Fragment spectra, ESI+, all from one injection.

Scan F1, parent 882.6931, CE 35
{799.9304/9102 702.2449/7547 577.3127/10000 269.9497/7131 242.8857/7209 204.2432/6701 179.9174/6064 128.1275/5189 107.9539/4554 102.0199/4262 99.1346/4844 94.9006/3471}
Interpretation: No annotation. RT 492 s.

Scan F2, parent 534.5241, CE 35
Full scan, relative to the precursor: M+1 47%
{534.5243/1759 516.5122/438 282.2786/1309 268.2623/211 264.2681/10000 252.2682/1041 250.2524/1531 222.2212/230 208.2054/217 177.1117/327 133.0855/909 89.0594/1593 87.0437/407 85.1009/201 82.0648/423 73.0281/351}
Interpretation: Composition C35H68NO2+; not identified further. Class: Sphingolipids. Confidence 1.00. RT 492 s.
Annotated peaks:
- 534.5243 C35H68NO2+ (precursor)
- 516.5122 C35H66NO+ loss of H2O
- 282.2786 C18H36NO+
- 264.2681 C18H34N+
- 252.2682 C17H34N+
- 250.2524 C17H32N+
- 87.0437 C4H7O2+
- 82.0648 C5H8N+

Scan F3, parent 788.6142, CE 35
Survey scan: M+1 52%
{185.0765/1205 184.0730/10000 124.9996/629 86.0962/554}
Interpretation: [M+H]+ of PC 36:1, C44H86NO8P (rule-based lipid annotation). RT 492 s.
Annotated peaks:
- 184.0730 C5H15NO4P+
- 124.9996 C2H6O4P+
- 86.0962 C5H12N+

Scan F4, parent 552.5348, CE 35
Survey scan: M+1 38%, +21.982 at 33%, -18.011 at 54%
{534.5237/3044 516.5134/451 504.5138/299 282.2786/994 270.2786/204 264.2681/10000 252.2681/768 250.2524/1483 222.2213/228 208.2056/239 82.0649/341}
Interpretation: Lipid: Cer 18:1;O2/17:0 (C35H69NO3, [M+H]+). Double-bond positions are not determined. RT 492 s.
Annotated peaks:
- 534.5237 C35H68NO2+ loss of H2O
- 516.5134 C35H66NO+ loss of 2 H2O
- 282.2786 C18H36NO+
- 264.2681 C18H34N+
- 252.2681 C17H34N+
- 250.2524 C17H32N+

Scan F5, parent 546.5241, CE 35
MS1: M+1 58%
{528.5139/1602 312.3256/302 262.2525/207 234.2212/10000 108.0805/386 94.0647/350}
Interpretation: Composition C36H68NO2+; not identified further. Confidence 0.99. RT 492 s.
Annotated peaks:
- 528.5139 C36H66NO+ loss of H2O
- 234.2212 C16H28N+

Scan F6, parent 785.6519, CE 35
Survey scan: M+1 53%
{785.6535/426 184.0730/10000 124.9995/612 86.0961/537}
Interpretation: [M+H]+ of SM 40:2;O2, C45H89N2O6P. Confidence 0.97. RT 492 s.
Annotated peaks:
- 785.6535 C45H90N2O6P+ (precursor)
- 184.0730 C5H15NO4P+
- 124.9995 C2H6O4P+
- 86.0961 C5H12N+

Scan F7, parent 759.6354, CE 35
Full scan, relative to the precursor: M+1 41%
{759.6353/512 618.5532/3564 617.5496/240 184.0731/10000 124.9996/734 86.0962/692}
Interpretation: sphingomyelin; SM 38:1;O2; C43H87N2O6P; [M+H]+. RT 494 s.
Annotated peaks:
- 759.6353 C43H88N2O6P+ (precursor)
- 184.0731 C5H15NO4P+
- 124.9996 C2H6O4P+
- 86.0962 C5H12N+

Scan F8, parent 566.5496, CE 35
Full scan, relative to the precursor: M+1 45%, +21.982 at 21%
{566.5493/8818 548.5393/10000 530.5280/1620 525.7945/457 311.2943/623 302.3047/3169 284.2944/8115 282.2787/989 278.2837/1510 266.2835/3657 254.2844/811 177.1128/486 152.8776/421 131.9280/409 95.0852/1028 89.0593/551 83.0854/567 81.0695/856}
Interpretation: Ion C36H72NO3+, likely [M+H]+ of C36H71NO3; structure open. Class: Sphingolipids. Confidence 0.96. RT 494 s.
Annotated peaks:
- 566.5493 C36H72NO3+ (precursor)
- 548.5393 C36H70NO2+ loss of H2O
- 530.5280 C36H68NO+ loss of 2 H2O
- 311.2943 C20H39O2+
- 302.3047 C18H40NO2+
- 284.2944 C18H38NO+
- 282.2787 C18H36NO+
- 278.2837 C19H36N+
- 266.2835 C18H36N+
- 254.2844 C17H36N+
- 95.0852 C7H11+
- 83.0854 C6H11+
- 81.0695 C6H9+

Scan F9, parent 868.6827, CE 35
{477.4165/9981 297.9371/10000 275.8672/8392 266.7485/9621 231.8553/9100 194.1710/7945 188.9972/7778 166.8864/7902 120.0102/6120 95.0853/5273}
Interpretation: No confident match or formula. RT 495 s.

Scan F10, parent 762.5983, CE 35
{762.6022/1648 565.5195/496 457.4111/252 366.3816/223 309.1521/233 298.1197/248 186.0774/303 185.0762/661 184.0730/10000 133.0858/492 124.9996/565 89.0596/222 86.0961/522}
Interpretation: Fragments are those of a phosphatidylcholine. Mass fits PC 34:0, C42H84NO8P, as [M+H]+. Only the total of carbons and double bonds is known. RT 496 s.
Annotated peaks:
- 762.6022 C42H85NO8P+ (precursor)
- 184.0730 C5H15NO4P+
- 124.9996 C2H6O4P+
- 86.0961 C5H12N+

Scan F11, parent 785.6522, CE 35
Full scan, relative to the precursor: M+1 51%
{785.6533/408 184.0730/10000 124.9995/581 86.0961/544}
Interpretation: [M+H]+ of SM 40:2;O2, C45H89N2O6P. Confidence 0.97. RT 496 s.
Annotated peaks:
- 785.6533 C45H90N2O6P+ (precursor)
- 184.0730 C5H15NO4P+
- 124.9995 C2H6O4P+
- 86.0961 C5H12N+

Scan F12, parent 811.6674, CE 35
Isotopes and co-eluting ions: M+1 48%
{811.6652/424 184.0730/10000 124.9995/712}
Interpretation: Ion C47H92N2O6P+, likely [M+H]+ of C47H91N2O6P; structure open. Class: Sphingolipids. Confidence 0.97. RT 496 s.
Annotated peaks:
- 811.6652 C47H92N2O6P+ (precursor)
- 184.0730 C5H15NO4P+
- 124.9995 C2H6O4P+

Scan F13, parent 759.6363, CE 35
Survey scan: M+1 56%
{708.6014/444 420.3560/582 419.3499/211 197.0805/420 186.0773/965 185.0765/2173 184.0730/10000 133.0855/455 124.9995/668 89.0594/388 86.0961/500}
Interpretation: SM 38:1;O2, C43H87N2O6P, [M+H]+; sphingomyelin by its class-specific fragments. Sum composition; the individual chains are not resolved. RT 496 s.
Annotated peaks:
- 184.0730 C5H15NO4P+
- 124.9995 C2H6O4P+
- 86.0961 C5H12N+

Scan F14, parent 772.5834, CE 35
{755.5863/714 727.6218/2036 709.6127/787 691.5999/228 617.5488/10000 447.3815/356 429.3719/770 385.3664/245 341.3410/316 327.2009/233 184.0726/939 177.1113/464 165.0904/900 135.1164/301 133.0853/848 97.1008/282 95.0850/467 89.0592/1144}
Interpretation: Composition C43H83NO8P+; not identified further. Class: Glycerophospholipids. Confidence 0.99. RT 497 s.
Annotated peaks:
- 617.5488 C40H73O4+ loss of C3H10NO4P
- 429.3719 C29H49O2+
- 184.0726 C5H15NO4P+
- 165.0904 C10H13O2+
- 95.0850 C7H11+

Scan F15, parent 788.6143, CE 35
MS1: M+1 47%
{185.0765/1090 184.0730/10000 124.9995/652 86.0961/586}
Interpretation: Fragments are those of a phosphatidylcholine. Mass fits PC 36:1, C44H86NO8P, as [M+H]+. Sum composition; the individual chains are not resolved. RT 498 s.
Annotated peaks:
- 184.0730 C5H15NO4P+
- 124.9995 C2H6O4P+
- 86.0961 C5H12N+

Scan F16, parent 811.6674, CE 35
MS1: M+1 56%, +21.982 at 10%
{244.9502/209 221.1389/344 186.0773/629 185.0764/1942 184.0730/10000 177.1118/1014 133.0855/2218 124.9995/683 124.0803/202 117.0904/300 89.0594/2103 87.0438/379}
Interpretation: [M+H]+ of SM 42:3;O2, C47H91N2O6P (rule-based lipid annotation). RT 498 s.
Annotated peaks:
- 184.0730 C5H15NO4P+
- 124.9995 C2H6O4P+

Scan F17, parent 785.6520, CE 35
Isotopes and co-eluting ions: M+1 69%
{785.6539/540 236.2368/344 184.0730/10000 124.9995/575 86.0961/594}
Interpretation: Lipid: SM 40:2;O2 (C45H89N2O6P, [M+H]+). Sum composition; the individual chains are not resolved. RT 499 s.
Annotated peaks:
- 785.6539 C45H90N2O6P+ (precursor)
- 184.0730 C5H15NO4P+
- 124.9995 C2H6O4P+
- 86.0961 C5H12N+

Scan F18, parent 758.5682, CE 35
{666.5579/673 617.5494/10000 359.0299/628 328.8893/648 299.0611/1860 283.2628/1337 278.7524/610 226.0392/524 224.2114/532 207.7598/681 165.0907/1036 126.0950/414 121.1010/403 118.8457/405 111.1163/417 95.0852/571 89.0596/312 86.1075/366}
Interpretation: Fragments are those of a phosphatidylethanolamine. Mass fits PE 37:2, C42H80NO8P, as [M+H]+. RT 500 s.
Annotated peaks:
- 666.5579 C40H77NO4P+ loss of C2H4O4
- 617.5494 C40H73O4+ loss of C2H8NO4P
- 283.2628 C18H35O2+
- 165.0907 C10H13O2+
- 121.1010 C9H13+
- 111.1163 C8H15+
- 95.0852 C7H11+

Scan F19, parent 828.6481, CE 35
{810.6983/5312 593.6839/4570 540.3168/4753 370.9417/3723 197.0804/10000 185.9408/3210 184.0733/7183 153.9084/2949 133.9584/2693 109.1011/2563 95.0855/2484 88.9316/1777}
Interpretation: Formula only (level 4): ion C47H91NO8P+; adduct uncertain. RT 501 s.
Annotated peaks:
- 197.0804 C10H13O4+
- 184.0733 C5H15NO4P+
- 109.1011 C8H13+
- 95.0855 C7H11+

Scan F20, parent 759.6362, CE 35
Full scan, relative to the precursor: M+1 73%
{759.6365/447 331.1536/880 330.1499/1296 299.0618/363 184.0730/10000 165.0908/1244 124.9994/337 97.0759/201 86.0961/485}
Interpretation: Lipid: SM 38:1;O2 (C43H87N2O6P, [M+H]+). Sum composition; the individual chains are not resolved. RT 503 s.
Annotated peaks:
- 759.6365 C43H88N2O6P+ (precursor)
- 184.0730 C5H15NO4P+
- 165.0908 C10H13O2+
- 86.0961 C5H12N+

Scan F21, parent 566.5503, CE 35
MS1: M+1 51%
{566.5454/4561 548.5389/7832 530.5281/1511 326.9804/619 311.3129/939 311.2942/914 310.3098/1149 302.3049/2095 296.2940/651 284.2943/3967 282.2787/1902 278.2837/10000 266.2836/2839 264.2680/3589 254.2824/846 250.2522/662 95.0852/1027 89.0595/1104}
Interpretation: Level 3: Cer 36:1;O2 | C36H71NO3 | [M+H]+. Only the total of carbons and double bonds is known. RT 505 s.
Annotated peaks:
- 566.5454 C36H72NO3+ (precursor)
- 548.5389 C36H70NO2+ loss of H2O
- 530.5281 C36H68NO+ loss of 2 H2O
- 311.2942 C20H39O2+
- 310.3098 C20H40NO+
- 302.3049 C18H40NO2+
- 296.2940 C19H38NO+
- 284.2943 C18H38NO+
- 282.2787 C18H36NO+
- 278.2837 C19H36N+
- 266.2836 C18H36N+
- 264.2680 C18H34N+
- 250.2522 C17H32N+
- 95.0852 C7H11+

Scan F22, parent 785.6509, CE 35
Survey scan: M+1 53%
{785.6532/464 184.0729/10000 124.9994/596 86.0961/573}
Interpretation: [M+H]+ of SM 40:2;O2, C45H89N2O6P. Confidence 0.96. RT 505 s.
Annotated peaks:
- 785.6532 C45H90N2O6P+ (precursor)
- 184.0729 C5H15NO4P+
- 124.9994 C2H6O4P+
- 86.0961 C5H12N+

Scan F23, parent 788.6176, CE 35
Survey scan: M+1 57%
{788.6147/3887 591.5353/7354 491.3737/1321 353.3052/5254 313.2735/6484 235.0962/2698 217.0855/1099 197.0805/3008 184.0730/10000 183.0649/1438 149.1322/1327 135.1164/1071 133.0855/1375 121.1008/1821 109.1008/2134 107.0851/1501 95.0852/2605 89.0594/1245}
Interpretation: Level 3: PC 36:1 | C44H86NO8P | [M+H]+. Sum composition; the individual chains are not resolved. RT 505 s.
Annotated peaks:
- 788.6147 C44H87NO8P+ (precursor)
- 353.3052 C22H41O3+
- 313.2735 C19H37O3+
- 235.0962 C13H15O4+
- 217.0855 C13H13O3+
- 197.0805 C10H13O4+
- 184.0730 C5H15NO4P+
- 183.0649 C9H11O4+
- 149.1322 C11H17+
- 135.1164 C10H15+
- 121.1008 C9H13+
- 109.1008 C8H13+
- 107.0851 C8H11+
- 95.0852 C7H11+

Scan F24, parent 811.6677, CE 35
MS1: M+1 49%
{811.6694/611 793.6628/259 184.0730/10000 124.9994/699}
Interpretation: SM 42:3;O2, C47H91N2O6P, [M+H]+; sphingomyelin by its class-specific fragments. Only the total of carbons and double bonds is known. RT 508 s.
Annotated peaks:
- 811.6694 C47H92N2O6P+ (precursor)
- 184.0730 C5H15NO4P+
- 124.9994 C2H6O4P+

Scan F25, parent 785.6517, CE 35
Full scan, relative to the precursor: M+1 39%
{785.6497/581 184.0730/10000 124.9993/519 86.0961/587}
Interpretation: SM 40:2;O2, C45H89N2O6P, [M+H]+; sphingomyelin by its class-specific fragments. Only the total of carbons and double bonds is known. RT 508 s.
Annotated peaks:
- 785.6497 C45H90N2O6P+ (precursor)
- 184.0730 C5H15NO4P+
- 124.9993 C2H6O4P+
- 86.0961 C5H12N+

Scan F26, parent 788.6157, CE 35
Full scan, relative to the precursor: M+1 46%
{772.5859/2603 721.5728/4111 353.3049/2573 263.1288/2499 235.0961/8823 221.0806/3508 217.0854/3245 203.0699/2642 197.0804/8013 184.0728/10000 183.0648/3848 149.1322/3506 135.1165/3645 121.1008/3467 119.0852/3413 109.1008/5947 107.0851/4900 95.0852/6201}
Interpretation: PC 36:1, C44H86NO8P, [M+H]+; phosphatidylcholine by its class-specific fragments. RT 509 s.
Annotated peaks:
- 721.5728 C40H82O8P+ loss of C4H5N
- 353.3049 C22H41O3+
- 263.1288 C18H17NO+•
- 235.0961 C13H15O4+
- 221.0806 C12H13O4+
- 217.0854 C13H13O3+
- 203.0699 C12H11O3+
- 197.0804 C10H13O4+
- 184.0728 C5H15NO4P+
- 183.0648 C9H11O4+
- 149.1322 C11H17+
- 135.1165 C10H15+
- 121.1008 C9H13+
- 119.0852 C9H11+
- 109.1008 C8H13+
- 107.0851 C8H11+
- 95.0852 C7H11+

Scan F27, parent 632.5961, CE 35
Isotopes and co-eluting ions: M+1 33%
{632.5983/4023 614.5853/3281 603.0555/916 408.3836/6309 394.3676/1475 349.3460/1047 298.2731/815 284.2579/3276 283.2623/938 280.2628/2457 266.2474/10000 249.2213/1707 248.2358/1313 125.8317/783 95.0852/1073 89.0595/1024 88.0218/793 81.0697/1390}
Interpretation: Ion C41H78NO3+, likely [M+H-H2O]+ of C41H79NO4; structure open. Confidence 0.92. RT 509 s.
Annotated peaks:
- 632.5983 C41H78NO3+ (precursor)
- 614.5853 C41H76NO2+ loss of H2O
- 408.3836 C26H50NO2+
- 394.3676 C25H48NO2+
- 349.3460 C24H45O+
- 298.2731 C18H36NO2+
- 284.2579 C17H34NO2+
- 283.2623 C18H35O2+
- 280.2628 C18H34NO+
- 266.2474 C17H32NO+
- 249.2213 C17H29O+
- 248.2358 C17H30N+
- 95.0852 C7H11+
- 81.0697 C6H9+

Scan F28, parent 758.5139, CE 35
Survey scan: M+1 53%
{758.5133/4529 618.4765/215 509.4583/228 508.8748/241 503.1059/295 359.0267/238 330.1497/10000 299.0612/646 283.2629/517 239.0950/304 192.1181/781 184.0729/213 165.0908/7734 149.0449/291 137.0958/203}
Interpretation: No annotation. RT 509 s.

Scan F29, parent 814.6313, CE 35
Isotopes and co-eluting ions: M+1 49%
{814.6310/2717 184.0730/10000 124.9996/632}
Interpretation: [M+H]+ of PC 38:2, C46H88NO8P. Confidence 0.97. RT 510 s.
Annotated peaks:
- 814.6310 C46H89NO8P+ (precursor)
- 184.0730 C5H15NO4P+
- 124.9996 C2H6O4P+

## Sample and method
Organism or sample type: Homo sapiens
Instrument: Obitrap ID-X Tribrid
Study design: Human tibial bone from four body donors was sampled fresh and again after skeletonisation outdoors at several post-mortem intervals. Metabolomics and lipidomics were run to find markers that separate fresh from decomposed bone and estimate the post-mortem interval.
Time: 219 days post-mortem
Clinical group: deceased body donor
Decomposition stage: Skeletonised
Method: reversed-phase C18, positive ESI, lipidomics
Material: tibial bone
Study: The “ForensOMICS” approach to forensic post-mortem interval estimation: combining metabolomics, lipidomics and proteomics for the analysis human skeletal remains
